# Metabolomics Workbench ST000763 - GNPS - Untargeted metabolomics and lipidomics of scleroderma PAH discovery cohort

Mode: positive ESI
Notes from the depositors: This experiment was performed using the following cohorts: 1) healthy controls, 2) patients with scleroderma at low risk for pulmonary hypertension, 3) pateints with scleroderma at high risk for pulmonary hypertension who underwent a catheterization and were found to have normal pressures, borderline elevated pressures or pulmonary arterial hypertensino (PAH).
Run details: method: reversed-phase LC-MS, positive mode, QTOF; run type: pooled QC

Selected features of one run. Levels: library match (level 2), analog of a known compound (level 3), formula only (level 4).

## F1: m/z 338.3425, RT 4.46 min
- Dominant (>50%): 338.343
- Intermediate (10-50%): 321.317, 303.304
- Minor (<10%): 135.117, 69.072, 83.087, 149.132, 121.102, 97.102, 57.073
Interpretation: The ion is C22H44NO+. Likely class: Fatty Acyls. Confidence 1.00.
Annotated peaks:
83.087 = C6H11+
97.102 = C7H13+
121.102 = C9H13+
135.117 = C10H15+
149.132 = C11H17+
303.304 = C22H39+
321.317 = C22H41O+
338.343 = precursor

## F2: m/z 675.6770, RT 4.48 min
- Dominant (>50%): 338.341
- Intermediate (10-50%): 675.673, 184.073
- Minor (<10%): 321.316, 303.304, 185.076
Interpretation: The ion is C44H87N2O2+. Likely class: Fatty Acyls. Confidence 0.98.
Annotated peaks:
303.304 = C22H39+
321.316 = C22H41O+
338.341 = C22H44NO+
675.673 = precursor

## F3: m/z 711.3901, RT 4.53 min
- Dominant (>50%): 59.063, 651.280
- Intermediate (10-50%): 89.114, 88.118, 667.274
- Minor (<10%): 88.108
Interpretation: Unassigned.

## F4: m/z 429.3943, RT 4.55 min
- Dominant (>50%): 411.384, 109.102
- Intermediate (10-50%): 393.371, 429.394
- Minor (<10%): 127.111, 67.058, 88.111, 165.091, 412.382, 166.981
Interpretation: Likely formula C26H52O4 ([M+H]+, ion C26H53O4+). Likely class: Fatty Acyls. Confidence 1.00.
Annotated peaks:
109.102 = C8H13+
393.371 = C26H49O2+
411.384 = C26H51O3+
429.394 = precursor

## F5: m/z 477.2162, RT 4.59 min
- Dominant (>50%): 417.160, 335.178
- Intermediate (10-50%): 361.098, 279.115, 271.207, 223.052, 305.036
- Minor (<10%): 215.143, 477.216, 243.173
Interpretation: Unknown.

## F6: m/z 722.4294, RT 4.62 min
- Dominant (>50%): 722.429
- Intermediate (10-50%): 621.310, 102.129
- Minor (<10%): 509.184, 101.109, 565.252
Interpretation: Unassigned.

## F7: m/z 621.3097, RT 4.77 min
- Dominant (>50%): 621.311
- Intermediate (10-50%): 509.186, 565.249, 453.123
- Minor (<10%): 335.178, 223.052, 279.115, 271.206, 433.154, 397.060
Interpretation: Likely formula C33H50O7P2 ([M+H]+, ion C33H51O7P2+). Likely class: Benzene and substituted derivatives. Confidence 0.94.
Annotated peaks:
223.052 = C11H12O3P+
271.206 = C19H27O+
279.115 = C15H20O3P+
397.060 = C17H19O7P2+
433.154 = C19H31O7P2+
453.123 = C21H27O7P2+
509.186 = C25H35O7P2+
565.249 = C29H43O7P2+
621.311 = precursor
Possible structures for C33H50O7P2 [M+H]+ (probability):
CC(C)(C)c1ccc(OP2OCC3(CO2)COP(=O)(Oc2ccc(C(C)(C)C)cc2C(C)(C)C)OC3)c(C(C)(C)C)c1 (30%)
CC(C)(C)c1ccc(OP2(=O)OCC3(CO2)COP(=O)(c2ccc(C(C)(C)C)cc2C(C)(C)C)OC3)c(C(C)(C)C)c1 (in silico) (4%)
something else (66%)

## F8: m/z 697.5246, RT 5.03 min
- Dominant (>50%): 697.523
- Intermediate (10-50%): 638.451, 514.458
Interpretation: Lipid SM 32:1;O2 (C37H75N2O6P, [M+Na]+); chains and positions are not fixed. Confidence 0.96.
Annotated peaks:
638.451 = C34H66NNaO6P+
697.523 = precursor

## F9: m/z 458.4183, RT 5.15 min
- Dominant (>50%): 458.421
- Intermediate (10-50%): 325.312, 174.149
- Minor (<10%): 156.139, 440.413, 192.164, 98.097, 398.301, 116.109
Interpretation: Likely formula C27H55NO4 ([M+H]+, ion C27H56NO4+). Likely class: Fatty Acyls. Confidence 0.94.
Annotated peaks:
98.097 = C6H12N+
156.139 = C9H18NO+
174.149 = C9H20NO2+
325.312 = C21H41O2+
440.413 = C27H54NO3+
458.421 = precursor
Possible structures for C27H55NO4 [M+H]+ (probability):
CCCCCCCCCCCCCCCCCC(=O)OC(C)CN(CC(C)O)CC(C)O (in silico) (10%)
something else (90%)

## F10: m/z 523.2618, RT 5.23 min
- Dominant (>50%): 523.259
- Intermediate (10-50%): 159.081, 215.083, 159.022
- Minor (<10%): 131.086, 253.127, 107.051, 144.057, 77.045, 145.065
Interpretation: Not annotated.

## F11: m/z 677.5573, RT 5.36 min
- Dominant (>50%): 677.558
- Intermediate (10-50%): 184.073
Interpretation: Lipid: SM 32:0;O2 (C37H77N2O6P, [M+H]+).
Annotated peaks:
184.073 = C5H15NO4P+
677.558 = precursor

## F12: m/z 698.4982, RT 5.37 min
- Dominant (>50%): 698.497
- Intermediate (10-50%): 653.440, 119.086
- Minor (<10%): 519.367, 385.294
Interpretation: Unassigned.

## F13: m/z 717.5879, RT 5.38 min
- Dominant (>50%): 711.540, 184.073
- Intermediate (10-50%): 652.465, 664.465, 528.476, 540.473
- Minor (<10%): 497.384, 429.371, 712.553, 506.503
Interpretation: [M+H]+ of SM 35:1;O2, C40H81N2O6P (rule-based lipid annotation).
Annotated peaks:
184.073 = C5H15NO4P+

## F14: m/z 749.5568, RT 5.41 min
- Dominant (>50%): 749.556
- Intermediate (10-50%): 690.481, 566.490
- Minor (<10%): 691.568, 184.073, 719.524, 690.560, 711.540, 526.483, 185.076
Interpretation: Likely formula C41H79N2O6P ([M+Na]+, ion C41H79N2NaO6P+). Likely class: Sphingolipids. Confidence 0.98.
Annotated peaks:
690.481 = C38H70NNaO6P+
690.560 = C40H78NNaO4P+
711.540 = C38H77N2NaO6P+
749.556 = precursor

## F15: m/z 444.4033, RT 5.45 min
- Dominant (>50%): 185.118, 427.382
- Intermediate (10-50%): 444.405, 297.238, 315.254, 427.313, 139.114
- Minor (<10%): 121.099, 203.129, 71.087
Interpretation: Likely formula C26H50O4 ([M+NH4]+, ion C26H54NO4+). Likely class: Fatty Acyls. Confidence 0.99.
Annotated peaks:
71.087 = C5H11+
185.118 = C10H17O3+
203.129 = C10H19O4+
315.254 = C18H35O4+
427.382 = C26H51O4+
444.405 = precursor
Possible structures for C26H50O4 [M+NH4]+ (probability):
Dioctyl sebacate, CCCCCCCCOC(=O)CCCCCCCCC(=O)OCCCCCCCC (30%)
bis (2ethylhexyl) sebacate, CCCCC(CC)COC(=O)CCCCCCCCC(=O)OCC(CC)CCCC (9%)
bis(6-methylheptyl) decanedioate, CC(C)CCCCCOC(=O)CCCCCCCCC(=O)OCCCCCC(C)C (7%)
something else (54%)

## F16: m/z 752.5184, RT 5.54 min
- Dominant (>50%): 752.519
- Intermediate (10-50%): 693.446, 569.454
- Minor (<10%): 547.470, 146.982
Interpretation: Likely formula C40H76NO8P ([M+Na]+, ion C40H76NNaO8P+). Likely class: Glycerophospholipids. Confidence 0.98.
Annotated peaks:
146.982 = C2H5NaO4P+
547.470 = C33H64NaO4+
693.446 = C37H67NaO8P+
752.519 = precursor

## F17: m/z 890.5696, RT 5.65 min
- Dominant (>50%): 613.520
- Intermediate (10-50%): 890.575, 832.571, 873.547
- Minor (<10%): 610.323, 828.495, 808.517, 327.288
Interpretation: phosphatidylinositol; PI 37:4; C46H81O13P; [M+NH4]+.
Annotated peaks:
613.520 = C40H69O4+
808.517 = C44H75NO10P+
832.571 = C44H83NO11P+
873.547 = C46H82O13P+
890.575 = precursor

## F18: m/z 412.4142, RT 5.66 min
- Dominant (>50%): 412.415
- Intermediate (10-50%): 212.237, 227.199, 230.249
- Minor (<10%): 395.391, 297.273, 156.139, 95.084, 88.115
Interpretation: Likely formula C26H53NO2 ([M+H]+, ion C26H54NO2+). Likely class: Fatty Acyls. Confidence 0.99.
Annotated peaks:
156.139 = C9H18NO+
212.237 = C14H30N+
230.249 = C14H32NO+
395.391 = C26H51O2+
412.415 = precursor
Possible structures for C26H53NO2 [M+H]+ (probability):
CCCCCCCCCCCCNCCOC(=O)CCCCCCCCCCC (in silico) (14%)
something else (86%)

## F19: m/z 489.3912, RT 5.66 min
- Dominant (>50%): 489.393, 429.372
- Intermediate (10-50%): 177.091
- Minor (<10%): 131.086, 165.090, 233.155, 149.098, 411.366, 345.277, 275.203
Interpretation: The ion is C31H53O4+. Confidence 0.98.
Annotated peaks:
131.086 = C10H11+
177.091 = C11H13O2+
233.155 = C15H21O2+
275.203 = C18H27O2+
411.366 = C29H47O+
429.372 = C29H49O2+
489.393 = precursor

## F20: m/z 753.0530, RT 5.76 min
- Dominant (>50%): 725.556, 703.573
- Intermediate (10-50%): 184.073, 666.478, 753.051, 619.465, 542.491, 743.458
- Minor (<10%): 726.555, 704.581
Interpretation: No confident match or formula.

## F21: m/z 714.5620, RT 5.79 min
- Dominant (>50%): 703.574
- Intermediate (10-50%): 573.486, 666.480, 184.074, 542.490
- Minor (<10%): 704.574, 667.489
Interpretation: No confident match or formula.

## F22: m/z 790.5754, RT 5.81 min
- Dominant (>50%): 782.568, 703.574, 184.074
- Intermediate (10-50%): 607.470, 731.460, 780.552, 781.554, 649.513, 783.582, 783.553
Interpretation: Level 3: PC O-38:7 | C46H80NO7P | [M+H]+.
Annotated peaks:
184.074 = C5H15NO4P+
607.470 = C33H68O7P+

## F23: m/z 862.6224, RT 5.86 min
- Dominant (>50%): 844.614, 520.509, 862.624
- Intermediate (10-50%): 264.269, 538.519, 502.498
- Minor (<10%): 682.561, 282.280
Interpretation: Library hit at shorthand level: Hex2Cer 18:1;O2/16:0 | C46H87NO13 | [M+H]+. Double-bond positions are not determined. (dihexosylceramide).
Annotated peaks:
264.269 = C18H34N+
282.280 = C18H36NO+
502.498 = C34H64NO+
520.509 = C34H66NO2+
538.519 = C34H68NO3+
682.561 = C40H76NO7+
844.614 = C46H86NO12+
862.624 = precursor

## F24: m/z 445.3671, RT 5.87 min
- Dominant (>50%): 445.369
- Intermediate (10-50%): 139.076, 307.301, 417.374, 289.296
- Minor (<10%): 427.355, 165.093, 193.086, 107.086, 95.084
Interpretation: The ion is C29H49O3+. Confidence 0.98.
Annotated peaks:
107.086 = C8H11+
139.076 = C8H11O2+
165.093 = C10H13O2+
193.086 = C11H13O3+
307.301 = C21H39O+
417.374 = C28H49O2+
445.369 = precursor

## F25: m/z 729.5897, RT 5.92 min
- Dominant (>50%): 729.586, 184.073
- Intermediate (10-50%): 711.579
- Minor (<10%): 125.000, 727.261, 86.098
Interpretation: Lipid: SM 36:2;O2 (C41H81N2O6P, [M+H]+).
Annotated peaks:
125.000 = C2H6O4P+
184.073 = C5H15NO4P+
711.579 = C41H80N2O5P+
729.586 = precursor

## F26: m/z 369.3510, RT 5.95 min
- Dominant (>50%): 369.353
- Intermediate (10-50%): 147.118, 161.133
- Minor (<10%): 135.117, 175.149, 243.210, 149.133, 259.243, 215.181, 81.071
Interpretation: The ion is C27H45+. Likely class: Steroids and steroid derivatives. Confidence 1.00.
Annotated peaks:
81.071 = C6H9+
135.117 = C10H15+
147.118 = C11H15+
149.133 = C11H17+
161.133 = C12H17+
175.149 = C13H19+
215.181 = C16H23+
243.210 = C18H27+
259.243 = C19H31+
369.353 = precursor

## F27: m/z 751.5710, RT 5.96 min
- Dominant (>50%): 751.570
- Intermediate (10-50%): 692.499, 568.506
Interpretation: Lipid SM 36:2;O2 (C41H81N2O6P, [M+Na]+); chains and positions are not fixed. Confidence 1.00.
Annotated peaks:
568.506 = C36H67NNaO2+
692.499 = C38H72NNaO6P+
751.570 = precursor

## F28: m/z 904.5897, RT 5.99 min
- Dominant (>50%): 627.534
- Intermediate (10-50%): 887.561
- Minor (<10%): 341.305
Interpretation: Fragments are those of a phosphatidylinositol. Mass fits PI 38:4, C47H83O13P, as [M+NH4]+. Sum composition; the individual chains are not resolved.
Annotated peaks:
341.305 = C21H41O3+
627.534 = C41H71O4+

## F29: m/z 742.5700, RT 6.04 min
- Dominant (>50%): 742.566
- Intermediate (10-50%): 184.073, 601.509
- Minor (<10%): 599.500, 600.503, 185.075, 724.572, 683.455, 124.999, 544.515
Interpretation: Level 3: PC O-34:3 | C42H80NO7P | [M+H]+.
Annotated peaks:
184.073 = C5H15NO4P+

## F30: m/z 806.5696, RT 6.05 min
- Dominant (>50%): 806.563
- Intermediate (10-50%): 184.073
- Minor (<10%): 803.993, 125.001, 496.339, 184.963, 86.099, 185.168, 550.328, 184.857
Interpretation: Level 3: PC 38:6 | C46H80NO8P | [M+H]+.
Annotated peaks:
125.001 = C2H6O4P+
184.073 = C5H15NO4P+
496.339 = C24H51NO7P+
806.563 = precursor
